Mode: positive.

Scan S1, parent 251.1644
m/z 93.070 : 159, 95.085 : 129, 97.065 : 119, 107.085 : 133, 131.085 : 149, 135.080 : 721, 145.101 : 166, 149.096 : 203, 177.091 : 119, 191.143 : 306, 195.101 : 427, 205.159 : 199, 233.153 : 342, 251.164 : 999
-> C15H23O3+; most likely C15H22O3 as [M+H]+. No structure assigned. Retention time: 6.2 min.
Fragment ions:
93.070 C7H9+
95.085 C7H11+
97.065 C6H9O+
107.085 C8H11+
131.085 C10H11+
145.101 C11H13+
149.096 C10H13O+
177.091 C11H13O2+ (C4H10O lost)
191.143 C13H19O+ (C2H4O2 lost)
195.101 C11H15O3+ (C4H8 lost)
205.159 C14H21O+ (CH2O2 lost)
233.153 C15H21O2+ (H2O lost)
251.164 precursor

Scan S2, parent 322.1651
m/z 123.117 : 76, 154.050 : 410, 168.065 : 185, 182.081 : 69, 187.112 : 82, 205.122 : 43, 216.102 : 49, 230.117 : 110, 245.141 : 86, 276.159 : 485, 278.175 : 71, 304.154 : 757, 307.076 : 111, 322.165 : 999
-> C17H24NO5+; most likely C17H23NO5 as [M+H]+. No structure assigned. Retention time: 6.2 min.
Fragment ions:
123.117 C9H15+
154.050 C7H8NO3+
168.065 C8H10NO3+
182.081 C9H12NO3+
187.112 C13H15O+
205.122 C13H17O2+
216.102 C13H14NO2+
230.117 C14H16NO2+ (C3H8O3 lost)
245.141 C15H19NO2+•
276.159 C16H22NO3+ (CH2O2 lost)
278.175 C16H24NO3+ (CO2 lost)
304.154 C17H22NO4+ (H2O lost)
322.165 precursor

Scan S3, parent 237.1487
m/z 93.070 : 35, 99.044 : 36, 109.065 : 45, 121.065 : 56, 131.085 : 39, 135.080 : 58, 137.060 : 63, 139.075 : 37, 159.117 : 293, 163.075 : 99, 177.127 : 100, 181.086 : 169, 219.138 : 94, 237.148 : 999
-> C14H21O3+; most likely C14H20O3 as [M+H]+. No structure assigned. Retention time: 6.2 min.
Fragment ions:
93.070 C7H9+
99.044 C5H7O2+
109.065 C7H9O+
121.065 C8H9O+
131.085 C10H11+
137.060 C8H9O2+
139.075 C8H11O2+ (C6H10O lost)
159.117 C12H15+ (C2H6O3 lost)
163.075 C10H11O2+ (C4H10O lost)
177.127 C12H17O+ (C2H4O2 lost)
181.086 C10H13O3+ (C4H8 lost)
219.138 C14H19O2+ (H2O lost)
237.148 precursor

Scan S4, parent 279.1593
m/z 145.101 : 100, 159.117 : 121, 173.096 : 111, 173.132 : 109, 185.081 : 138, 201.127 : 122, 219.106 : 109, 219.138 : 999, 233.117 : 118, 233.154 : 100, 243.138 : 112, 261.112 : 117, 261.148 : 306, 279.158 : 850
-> Composition C16H23O4+; not identified further. Retention time: 6.2 min.
Fragment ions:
145.101 C11H13+
159.117 C12H15+
173.096 C12H13O+
173.132 C13H17+
185.081 C9H13O4+ (C7H10 lost)
201.127 C14H17O+ (C2H6O3 lost)
219.138 C14H19O2+ (C2H4O2 lost)
233.117 C14H17O3+ (C2H6O lost)
233.154 C15H21O2+ (CH2O2 lost)
243.138 C16H19O2+ (2 H2O lost)
261.148 C16H21O3+ (H2O lost)
279.158 precursor

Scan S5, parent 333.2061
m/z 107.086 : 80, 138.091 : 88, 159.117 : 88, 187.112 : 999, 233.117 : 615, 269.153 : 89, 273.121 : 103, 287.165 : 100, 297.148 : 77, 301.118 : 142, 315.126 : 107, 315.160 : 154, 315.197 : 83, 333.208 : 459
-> Composition C20H29O4+; not identified further. Retention time: 6.2 min.
Fragment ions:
107.086 C8H11+
159.117 C12H15+
187.112 C13H15O+
233.117 C14H17O3+
269.153 C18H21O2+ (C2H8O2 lost)
287.165 C18H23O3+ (C2H6O lost)
333.208 precursor

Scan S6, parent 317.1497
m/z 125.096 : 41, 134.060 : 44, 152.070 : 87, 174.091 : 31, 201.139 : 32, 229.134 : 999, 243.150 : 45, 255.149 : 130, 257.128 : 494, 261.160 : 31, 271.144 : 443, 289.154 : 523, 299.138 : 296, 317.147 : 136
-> C17H21N2O4+; most likely C17H20N2O4 as [M+H]+. No structure assigned. Likely class: Tetrapyrroles and derivatives. Retention time: 6.2 min.
Possible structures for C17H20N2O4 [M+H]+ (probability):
CCC1=C(C)C(=O)NC1=Cc1[nH]c(C=O)c(CCC(=O)O)c1C (in silico): 0.11
CCC1=C(C)C(=Cc2[nH]c(C=O)c(CCC(=O)O)c2C)NC1=O (in silico): 0.05
none of these: 0.84
Fragment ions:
125.096 C8H13O+
134.060 C8H8NO+
152.070 C8H10NO2+
229.134 C14H17N2O+ (C3H4O3 lost)
255.149 C16H19N2O+ (CH2O3 lost)
257.128 C15H17N2O2+ (C2H4O2 lost)
271.144 C16H19N2O2+ (CH2O2 lost)
289.154 C16H21N2O3+ (CO lost)
299.138 C17H19N2O3+ (H2O lost)
317.147 precursor

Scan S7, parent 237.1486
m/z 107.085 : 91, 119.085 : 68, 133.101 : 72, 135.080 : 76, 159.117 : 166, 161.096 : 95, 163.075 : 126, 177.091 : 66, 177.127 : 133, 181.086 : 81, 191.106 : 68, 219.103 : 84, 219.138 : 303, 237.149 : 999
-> C14H21O3+; most likely C14H20O3 as [M+H]+. No structure assigned. Retention time: 6.3 min.
Fragment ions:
107.085 C8H11+
119.085 C9H11+
159.117 C12H15+ (C2H6O3 lost)
161.096 C11H13O+ (C3H8O2 lost)
163.075 C10H11O2+ (C4H10O lost)
177.091 C11H13O2+ (C3H8O lost)
177.127 C12H17O+ (C2H4O2 lost)
181.086 C10H13O3+ (C4H8 lost)
191.106 C12H15O2+ (C2H6O lost)
219.138 C14H19O2+ (H2O lost)
237.149 precursor

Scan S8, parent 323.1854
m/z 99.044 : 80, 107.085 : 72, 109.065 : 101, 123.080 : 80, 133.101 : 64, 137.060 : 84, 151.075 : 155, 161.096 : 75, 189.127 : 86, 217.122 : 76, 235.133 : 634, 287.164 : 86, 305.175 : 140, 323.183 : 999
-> Composition C18H27O5+; not identified further. Retention time: 6.3 min.
Fragment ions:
99.044 C5H7O2+
107.085 C8H11+
109.065 C7H9O+
137.060 C8H9O2+
151.075 C9H11O2+
161.096 C11H13O+
189.127 C13H17O+
217.122 C14H17O2+
235.133 C14H19O3+ (C4H8O2 lost)
287.164 C18H23O3+ (2 H2O lost)
305.175 C18H25O4+ (H2O lost)
323.183 precursor

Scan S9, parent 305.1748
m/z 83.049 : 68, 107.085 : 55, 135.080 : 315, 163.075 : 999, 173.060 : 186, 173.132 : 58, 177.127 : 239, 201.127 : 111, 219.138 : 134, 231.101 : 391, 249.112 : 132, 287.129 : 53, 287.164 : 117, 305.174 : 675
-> Composition C18H25O4+; not identified further. Retention time: 6.3 min.
Fragment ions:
83.049 C5H7O+
107.085 C8H11+
163.075 C10H11O2+
173.060 C11H9O2+
173.132 C13H17+
177.127 C12H17O+
201.127 C14H17O+
219.138 C14H19O2+ (C4H6O2 lost)
231.101 C14H15O3+ (C4H10O lost)
249.112 C14H17O4+ (C4H8 lost)
287.164 C18H23O3+ (H2O lost)
305.174 precursor

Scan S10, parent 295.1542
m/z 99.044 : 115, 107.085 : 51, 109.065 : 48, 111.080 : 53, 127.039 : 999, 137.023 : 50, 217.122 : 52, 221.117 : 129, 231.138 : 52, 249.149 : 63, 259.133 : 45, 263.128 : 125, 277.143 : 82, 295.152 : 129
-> C16H23O5+; most likely C16H22O5 as [M+H]+. No structure assigned. Retention time: 6.3 min.
Fragment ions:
99.044 C5H7O2+
107.085 C8H11+
109.065 C7H9O+
111.080 C7H11O+
127.039 C6H7O3+
137.023 C7H5O3+
217.122 C14H17O2+ (C2H6O3 lost)
221.117 C13H17O3+ (C3H6O2 lost)
231.138 C15H19O2+ (CH2O2 + H2O lost)
249.149 C15H21O3+ (CH2O2 lost)
259.133 C16H19O3+ (2 H2O lost)
263.128 C15H19O4+ (CH4O lost)
277.143 C16H21O4+ (H2O lost)
295.152 precursor

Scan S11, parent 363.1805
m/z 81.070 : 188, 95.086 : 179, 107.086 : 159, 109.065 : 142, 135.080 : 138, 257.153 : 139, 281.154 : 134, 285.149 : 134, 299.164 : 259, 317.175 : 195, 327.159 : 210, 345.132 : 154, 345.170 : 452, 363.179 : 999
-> Composition C20H27O6+; not identified further. Retention time: 6.4 min.
Fragment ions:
81.070 C6H9+
95.086 C7H11+
107.086 C8H11+
109.065 C7H9O+
257.153 C17H21O2+
281.154 C19H21O2+ (CH6O4 lost)
285.149 C18H21O3+ (C2H6O3 lost)
299.164 C19H23O3+ (CH2O2 + H2O lost)
317.175 C19H25O4+ (CH2O2 lost)
327.159 C20H23O4+ (2 H2O lost)
345.170 C20H25O5+ (H2O lost)
363.179 precursor

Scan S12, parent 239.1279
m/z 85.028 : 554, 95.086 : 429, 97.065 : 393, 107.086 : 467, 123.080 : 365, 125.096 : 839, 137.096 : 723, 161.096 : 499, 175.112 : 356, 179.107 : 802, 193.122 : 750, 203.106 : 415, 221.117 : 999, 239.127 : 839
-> C13H19O4+; most likely C13H18O4 as [M+H]+. No structure assigned. Retention time: 6.4 min.
Fragment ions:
85.028 C4H5O2+
95.086 C7H11+
97.065 C6H9O+
107.086 C8H11+
125.096 C8H13O+
137.096 C9H13O+
161.096 C11H13O+ (C2H6O3 lost)
175.112 C12H15O+ (CH2O2 + H2O lost)
179.107 C11H15O2+ (C2H4O2 lost)
193.122 C12H17O2+ (CH2O2 lost)
203.106 C13H15O2+ (2 H2O lost)
221.117 C13H17O3+ (H2O lost)
239.127 precursor

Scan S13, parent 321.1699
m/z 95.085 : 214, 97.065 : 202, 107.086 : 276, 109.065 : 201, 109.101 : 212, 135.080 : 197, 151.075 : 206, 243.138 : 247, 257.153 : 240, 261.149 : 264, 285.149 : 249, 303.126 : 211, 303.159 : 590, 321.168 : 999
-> Composition C18H25O5+; not identified further. Retention time: 6.4 min.
Fragment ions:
95.085 C7H11+
97.065 C6H9O+
107.086 C8H11+
109.065 C7H9O+
109.101 C8H13+
151.075 C9H11O2+
243.138 C16H19O2+ (C2H6O3 lost)
257.153 C17H21O2+ (CH2O2 + H2O lost)
261.149 C16H21O3+ (C2H4O2 lost)
285.149 C18H21O3+ (2 H2O lost)
303.159 C18H23O4+ (H2O lost)
321.168 precursor

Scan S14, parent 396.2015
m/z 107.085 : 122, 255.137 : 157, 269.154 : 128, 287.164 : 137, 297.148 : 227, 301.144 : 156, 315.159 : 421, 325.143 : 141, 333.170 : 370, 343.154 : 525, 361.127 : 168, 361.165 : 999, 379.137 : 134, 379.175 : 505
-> C20H30NO7+; most likely C20H26O7 as [M+NH4]+. No structure assigned. Retention time: 6.4 min.
Fragment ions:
107.085 C8H11+
255.137 C17H19O2+
269.154 C18H21O2+
287.164 C18H23O3+
297.148 C19H21O3+ (CH9NO4 lost)
301.144 C18H21O4+ (C2H9NO3 lost)
315.159 C19H23O4+ (CH7NO3 lost)
325.143 C20H21O4+ (H9NO3 lost)
333.170 C19H25O5+ (CH5NO2 lost)
343.154 C20H23O5+ (2 H2O + NH3 lost)
361.165 C20H25O6+ (H2O + NH3 lost)
379.175 C20H27O7+ (NH3 lost)

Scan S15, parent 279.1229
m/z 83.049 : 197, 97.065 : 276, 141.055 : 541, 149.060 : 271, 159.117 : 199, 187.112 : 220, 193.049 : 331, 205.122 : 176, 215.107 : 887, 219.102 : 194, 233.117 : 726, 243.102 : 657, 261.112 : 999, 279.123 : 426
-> Composition C15H19O5+; not identified further. Retention time: 6.4 min.
Fragment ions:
83.049 C5H7O+
97.065 C6H9O+
141.055 C7H9O3+
149.060 C9H9O2+
159.117 C12H15+
187.112 C13H15O+ (C2H4O4 lost)
193.049 C10H9O4+ (C5H10O lost)
205.122 C13H17O2+ (C2H2O3 lost)
215.107 C14H15O2+ (CH2O2 + H2O lost)
219.102 C13H15O3+ (C2H4O2 lost)
233.117 C14H17O3+ (CH2O2 lost)
243.102 C15H15O3+ (2 H2O lost)
261.112 C15H17O4+ (H2O lost)
279.123 precursor

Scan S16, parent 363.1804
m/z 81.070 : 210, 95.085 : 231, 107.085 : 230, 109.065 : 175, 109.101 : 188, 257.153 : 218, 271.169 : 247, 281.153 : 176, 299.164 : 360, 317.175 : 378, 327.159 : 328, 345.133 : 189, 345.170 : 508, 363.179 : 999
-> C20H27O6+; most likely C20H26O6 as [M+H]+. No structure assigned. Retention time: 6.5 min.
Fragment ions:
81.070 C6H9+
95.085 C7H11+
107.085 C8H11+
109.065 C7H9O+
109.101 C8H13+
257.153 C17H21O2+
271.169 C18H23O2+ (C2H4O4 lost)
281.153 C19H21O2+ (CH6O4 lost)
299.164 C19H23O3+ (CH2O2 + H2O lost)
317.175 C19H25O4+ (CH2O2 lost)
327.159 C20H23O4+ (2 H2O lost)
345.170 C20H25O5+ (H2O lost)
363.179 precursor

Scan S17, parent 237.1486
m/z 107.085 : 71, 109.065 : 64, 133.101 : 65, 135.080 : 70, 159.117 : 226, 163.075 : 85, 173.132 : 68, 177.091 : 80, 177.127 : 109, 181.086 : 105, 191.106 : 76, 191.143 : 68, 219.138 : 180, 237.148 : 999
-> C14H21O3+; most likely C14H20O3 as [M+H]+. No structure assigned. Retention time: 6.5 min.
Fragment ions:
107.085 C8H11+
109.065 C7H9O+
159.117 C12H15+ (C2H6O3 lost)
163.075 C10H11O2+ (C4H10O lost)
173.132 C13H17+ (CH2O2 + H2O lost)
177.091 C11H13O2+ (C3H8O lost)
177.127 C12H17O+ (C2H4O2 lost)
181.086 C10H13O3+ (C4H8 lost)
191.106 C12H15O2+ (C2H6O lost)
191.143 C13H19O+ (CH2O2 lost)
219.138 C14H19O2+ (H2O lost)
237.148 precursor

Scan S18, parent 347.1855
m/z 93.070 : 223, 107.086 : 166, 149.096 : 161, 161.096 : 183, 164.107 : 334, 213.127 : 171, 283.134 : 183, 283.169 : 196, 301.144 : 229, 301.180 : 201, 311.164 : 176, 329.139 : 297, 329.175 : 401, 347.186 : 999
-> Composition C20H27O5+; not identified further. Retention time: 6.5 min.
Fragment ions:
93.070 C7H9+
107.086 C8H11+
149.096 C10H13O+
161.096 C11H13O+
213.127 C15H17O+
283.134 C18H19O3+ (C2H8O2 lost)
283.169 C19H23O2+ (CH2O2 + H2O lost)
301.144 C18H21O4+ (C2H6O lost)
301.180 C19H25O3+ (CH2O2 lost)
311.164 C20H23O3+ (2 H2O lost)
329.175 C20H25O4+ (H2O lost)
347.186 precursor

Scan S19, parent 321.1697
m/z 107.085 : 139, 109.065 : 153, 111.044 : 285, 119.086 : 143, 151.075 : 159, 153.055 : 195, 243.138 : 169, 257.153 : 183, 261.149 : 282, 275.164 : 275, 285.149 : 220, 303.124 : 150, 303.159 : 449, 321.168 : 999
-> Composition C18H25O5+; not identified further. Retention time: 6.5 min.
Fragment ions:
107.085 C8H11+
109.065 C7H9O+
111.044 C6H7O2+
119.086 C9H11+
151.075 C9H11O2+
153.055 C8H9O3+
243.138 C16H19O2+ (C2H6O3 lost)
257.153 C17H21O2+ (CH2O2 + H2O lost)
261.149 C16H21O3+ (C2H4O2 lost)
275.164 C17H23O3+ (CH2O2 lost)
285.149 C18H21O3+ (2 H2O lost)
303.159 C18H23O4+ (H2O lost)
321.168 precursor

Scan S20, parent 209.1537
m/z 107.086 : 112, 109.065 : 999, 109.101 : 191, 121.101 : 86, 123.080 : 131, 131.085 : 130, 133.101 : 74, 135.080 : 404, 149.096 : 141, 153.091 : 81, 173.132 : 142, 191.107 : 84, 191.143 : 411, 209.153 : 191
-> Composition C13H21O2+; not identified further. Retention time: 6.5 min.
Fragment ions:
107.086 C8H11+
109.065 C7H9O+
109.101 C8H13+
131.085 C10H11+ (C3H10O2 lost)
149.096 C10H13O+ (C3H8O lost)
153.091 C9H13O2+ (C4H8 lost)
173.132 C13H17+ (2 H2O lost)
191.143 C13H19O+ (H2O lost)
209.153 precursor

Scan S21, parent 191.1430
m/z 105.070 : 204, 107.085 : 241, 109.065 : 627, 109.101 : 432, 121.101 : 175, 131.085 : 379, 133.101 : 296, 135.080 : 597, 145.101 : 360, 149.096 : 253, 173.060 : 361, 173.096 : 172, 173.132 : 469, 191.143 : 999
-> Composition C13H19O+; not identified further. Retention time: 6.5 min.
Fragment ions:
105.070 C8H9+ (C5H10O lost)
107.085 C8H11+ (C5H8O lost)
109.065 C7H9O+ (C6H10 lost)
109.101 C8H13+ (C5H6O lost)
131.085 C10H11+ (C3H8O lost)
145.101 C11H13+ (C2H6O lost)
149.096 C10H13O+ (C3H6 lost)
173.132 C13H17+ (H2O lost)
191.143 precursor

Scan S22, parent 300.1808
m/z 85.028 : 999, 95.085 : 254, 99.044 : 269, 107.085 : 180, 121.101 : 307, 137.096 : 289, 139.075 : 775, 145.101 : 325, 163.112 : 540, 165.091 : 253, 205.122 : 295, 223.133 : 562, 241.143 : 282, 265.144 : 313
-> Composition C15H26NO5+; not identified further. Retention time: 6.5 min.
Fragment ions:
85.028 C4H5O2+
95.085 C7H11+
99.044 C5H7O2+
107.085 C8H11+
137.096 C9H13O+
139.075 C8H11O2+
145.101 C11H13+
163.112 C11H15O+
165.091 C10H13O2+
205.122 C13H17O2+ (C2H9NO3 lost)
223.133 C13H19O3+ (C2H7NO2 lost)
241.143 C13H21O4+ (C2H5NO lost)
265.144 C15H21O4+ (H2O + NH3 lost)

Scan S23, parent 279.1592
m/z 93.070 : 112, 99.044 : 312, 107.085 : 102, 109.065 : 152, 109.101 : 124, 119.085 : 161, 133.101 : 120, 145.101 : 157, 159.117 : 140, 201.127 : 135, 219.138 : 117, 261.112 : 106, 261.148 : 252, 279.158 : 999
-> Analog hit: Rupestonic acid | C=C(C(=O)O)C1CCC(C)C2CC(=O)C(C)=C2C1 | [M+H]+ | delta +30.0106 | +CH2O. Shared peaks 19, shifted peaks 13. That gives C16H22O4 ([M+H]+). The scaffold is a hypothesis. Retention time: 6.5 min.
Fragment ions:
93.070 C7H9+
99.044 C5H7O2+
107.085 C8H11+
109.065 C7H9O+
119.085 C9H11+
145.101 C11H13+
159.117 C12H15+
201.127 C14H17O+ (C2H6O3 lost)
219.138 C14H19O2+ (C2H4O2 lost)
261.148 C16H21O3+ (H2O lost)
279.158 precursor

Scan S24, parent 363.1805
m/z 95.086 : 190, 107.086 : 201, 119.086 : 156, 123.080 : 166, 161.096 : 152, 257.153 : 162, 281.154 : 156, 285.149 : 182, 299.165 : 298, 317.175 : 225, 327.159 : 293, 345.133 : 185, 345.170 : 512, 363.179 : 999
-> C20H27O6+; most likely C20H26O6 as [M+H]+. No structure assigned. Retention time: 6.6 min.
Fragment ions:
95.086 C7H11+
107.086 C8H11+
119.086 C9H11+
161.096 C11H13O+
257.153 C17H21O2+
281.154 C19H21O2+ (CH6O4 lost)
285.149 C18H21O3+ (C2H6O3 lost)
299.165 C19H23O3+ (CH2O2 + H2O lost)
317.175 C19H25O4+ (CH2O2 lost)
327.159 C20H23O4+ (2 H2O lost)
345.170 C20H25O5+ (H2O lost)
363.179 precursor

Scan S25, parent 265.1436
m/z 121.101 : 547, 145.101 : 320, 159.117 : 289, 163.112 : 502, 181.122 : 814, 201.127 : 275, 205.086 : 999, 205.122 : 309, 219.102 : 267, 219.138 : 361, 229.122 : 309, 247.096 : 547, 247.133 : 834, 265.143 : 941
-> Composition C15H21O4+; not identified further. Retention time: 6.6 min.
Fragment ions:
145.101 C11H13+
159.117 C12H15+
163.112 C11H15O+
181.122 C11H17O2+ (C4H4O2 lost)
201.127 C14H17O+ (CH2O2 + H2O lost)
205.086 C12H13O3+ (C3H8O lost)
205.122 C13H17O2+ (C2H4O2 lost)
219.102 C13H15O3+ (C2H6O lost)
219.138 C14H19O2+ (CH2O2 lost)
229.122 C15H17O2+ (2 H2O lost)
247.133 C15H19O3+ (H2O lost)
265.143 precursor

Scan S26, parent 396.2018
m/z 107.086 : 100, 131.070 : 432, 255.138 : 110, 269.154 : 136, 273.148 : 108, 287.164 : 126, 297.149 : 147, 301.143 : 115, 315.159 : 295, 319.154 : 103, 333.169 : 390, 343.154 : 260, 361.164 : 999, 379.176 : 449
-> C20H30NO7+; most likely C20H26O7 as [M+NH4]+. No structure assigned. Retention time: 6.6 min.
Fragment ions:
107.086 C8H11+
131.070 C6H11O3+
255.138 C17H19O2+
269.154 C18H21O2+
273.148 C17H21O3+
287.164 C18H23O3+
297.149 C19H21O3+ (CH9NO4 lost)
301.143 C18H21O4+ (C2H9NO3 lost)
315.159 C19H23O4+ (CH7NO3 lost)
319.154 C18H23O5+ (C2H7NO2 lost)
333.169 C19H25O5+ (CH5NO2 lost)
343.154 C20H23O5+ (2 H2O + NH3 lost)
361.164 C20H25O6+ (H2O + NH3 lost)
379.176 C20H27O7+ (NH3 lost)

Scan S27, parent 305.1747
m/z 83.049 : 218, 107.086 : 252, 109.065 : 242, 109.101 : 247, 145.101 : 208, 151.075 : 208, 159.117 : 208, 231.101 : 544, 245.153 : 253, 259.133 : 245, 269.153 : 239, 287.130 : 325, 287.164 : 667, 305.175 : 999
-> Composition C18H25O4+; not identified further. Retention time: 6.6 min.
Fragment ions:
83.049 C5H7O+
107.086 C8H11+
109.065 C7H9O+
109.101 C8H13+
145.101 C11H13+
151.075 C9H11O2+
159.117 C12H15+
231.101 C14H15O3+ (C4H10O lost)
245.153 C16H21O2+ (C2H4O2 lost)
259.133 C16H19O3+ (C2H6O lost)
269.153 C18H21O2+ (2 H2O lost)
287.164 C18H23O3+ (H2O lost)
305.175 precursor

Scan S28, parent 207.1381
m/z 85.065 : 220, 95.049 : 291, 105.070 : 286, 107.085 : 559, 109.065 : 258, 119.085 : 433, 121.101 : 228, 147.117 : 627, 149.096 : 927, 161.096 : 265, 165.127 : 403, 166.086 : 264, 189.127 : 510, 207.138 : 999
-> Composition C13H19O2+; not identified further. Retention time: 6.6 min.
Fragment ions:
85.065 C5H9O+
95.049 C6H7O+
105.070 C8H9+
107.085 C8H11+
109.065 C7H9O+ (C6H10O lost)
119.085 C9H11+ (C4H8O2 lost)
147.117 C11H15+ (C2H4O2 lost)
149.096 C10H13O+ (C3H6O lost)
161.096 C11H13O+ (C2H6O lost)
165.127 C11H17O+ (C2H2O lost)
189.127 C13H17O+ (H2O lost)
207.138 precursor

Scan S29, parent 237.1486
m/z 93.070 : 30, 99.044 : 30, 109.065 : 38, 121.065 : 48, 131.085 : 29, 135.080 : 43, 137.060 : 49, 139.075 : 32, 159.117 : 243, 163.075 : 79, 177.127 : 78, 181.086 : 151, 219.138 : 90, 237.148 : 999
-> C14H21O3+; most likely C14H20O3 as [M+H]+. No structure assigned. Retention time: 6.7 min.
Fragment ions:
93.070 C7H9+
99.044 C5H7O2+
109.065 C7H9O+
121.065 C8H9O+
131.085 C10H11+
137.060 C8H9O2+
139.075 C8H11O2+ (C6H10O lost)
159.117 C12H15+ (C2H6O3 lost)
163.075 C10H11O2+ (C4H10O lost)
177.127 C12H17O+ (C2H4O2 lost)
181.086 C10H13O3+ (C4H8 lost)
219.138 C14H19O2+ (H2O lost)
237.148 precursor

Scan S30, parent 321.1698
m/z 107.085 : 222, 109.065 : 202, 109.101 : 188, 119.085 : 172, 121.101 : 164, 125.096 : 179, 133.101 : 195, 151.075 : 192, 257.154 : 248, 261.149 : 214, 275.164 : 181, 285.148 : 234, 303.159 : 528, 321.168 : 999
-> C18H25O5+; most likely C18H24O5 as [M+H]+. No structure assigned. Retention time: 6.7 min.
Fragment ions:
107.085 C8H11+
109.065 C7H9O+
109.101 C8H13+
119.085 C9H11+
125.096 C8H13O+
151.075 C9H11O2+
257.154 C17H21O2+ (CH2O2 + H2O lost)
261.149 C16H21O3+ (C2H4O2 lost)
275.164 C17H23O3+ (CH2O2 lost)
285.148 C18H21O3+ (2 H2O lost)
303.159 C18H23O4+ (H2O lost)
321.168 precursor

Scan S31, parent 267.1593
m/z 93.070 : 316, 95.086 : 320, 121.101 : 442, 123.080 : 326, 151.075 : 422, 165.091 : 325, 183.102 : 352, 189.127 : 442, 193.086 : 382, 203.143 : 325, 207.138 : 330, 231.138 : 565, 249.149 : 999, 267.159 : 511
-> Composition C15H23O4+; not identified further. Retention time: 6.7 min.
Fragment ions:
93.070 C7H9+
95.086 C7H11+
151.075 C9H11O2+
165.091 C10H13O2+
183.102 C10H15O3+ (C5H8O lost)
189.127 C13H17O+ (C2H6O3 lost)
193.086 C11H13O3+ (C4H10O lost)
203.143 C14H19O+ (CH2O2 + H2O lost)
207.138 C13H19O2+ (C2H4O2 lost)
231.138 C15H19O2+ (2 H2O lost)
249.149 C15H21O3+ (H2O lost)
267.159 precursor

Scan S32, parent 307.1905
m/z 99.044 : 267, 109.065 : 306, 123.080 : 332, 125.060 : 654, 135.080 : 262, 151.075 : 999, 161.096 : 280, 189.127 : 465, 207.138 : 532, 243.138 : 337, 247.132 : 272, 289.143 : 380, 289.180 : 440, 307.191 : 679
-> Composition C18H27O4+; not identified further. Retention time: 6.7 min.
Fragment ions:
99.044 C5H7O2+
109.065 C7H9O+
125.060 C7H9O2+
151.075 C9H11O2+
161.096 C11H13O+
189.127 C13H17O+
207.138 C13H19O2+
243.138 C16H19O2+ (C2H8O2 lost)
247.132 C15H19O3+ (C3H8O lost)
289.180 C18H25O3+ (H2O lost)
307.191 precursor

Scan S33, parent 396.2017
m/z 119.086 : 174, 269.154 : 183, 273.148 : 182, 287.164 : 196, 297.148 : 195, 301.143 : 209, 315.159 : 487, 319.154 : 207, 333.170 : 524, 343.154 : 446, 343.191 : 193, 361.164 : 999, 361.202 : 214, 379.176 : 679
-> C20H30NO7+; most likely C20H26O7 as [M+NH4]+. No structure assigned. Retention time: 6.7 min.
Fragment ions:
119.086 C9H11+
269.154 C18H21O2+
273.148 C17H21O3+
287.164 C18H23O3+
297.148 C19H21O3+ (CH9NO4 lost)
301.143 C18H21O4+ (C2H9NO3 lost)
315.159 C19H23O4+ (CH7NO3 lost)
319.154 C18H23O5+ (C2H7NO2 lost)
333.170 C19H25O5+ (CH5NO2 lost)
343.154 C20H23O5+ (2 H2O + NH3 lost)
361.164 C20H25O6+ (H2O + NH3 lost)
379.176 C20H27O7+ (NH3 lost)

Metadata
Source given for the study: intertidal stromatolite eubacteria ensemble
Mass spectrometer: Q Exactive
Preparation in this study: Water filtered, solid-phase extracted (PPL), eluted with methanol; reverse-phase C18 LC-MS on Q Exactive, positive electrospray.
Sample metadata: method: C18 reverse phase, positive ESI, Q Exactive; site: S6; material: pool water (dissolved organic matter); setting: stromatolite barrage pool
Data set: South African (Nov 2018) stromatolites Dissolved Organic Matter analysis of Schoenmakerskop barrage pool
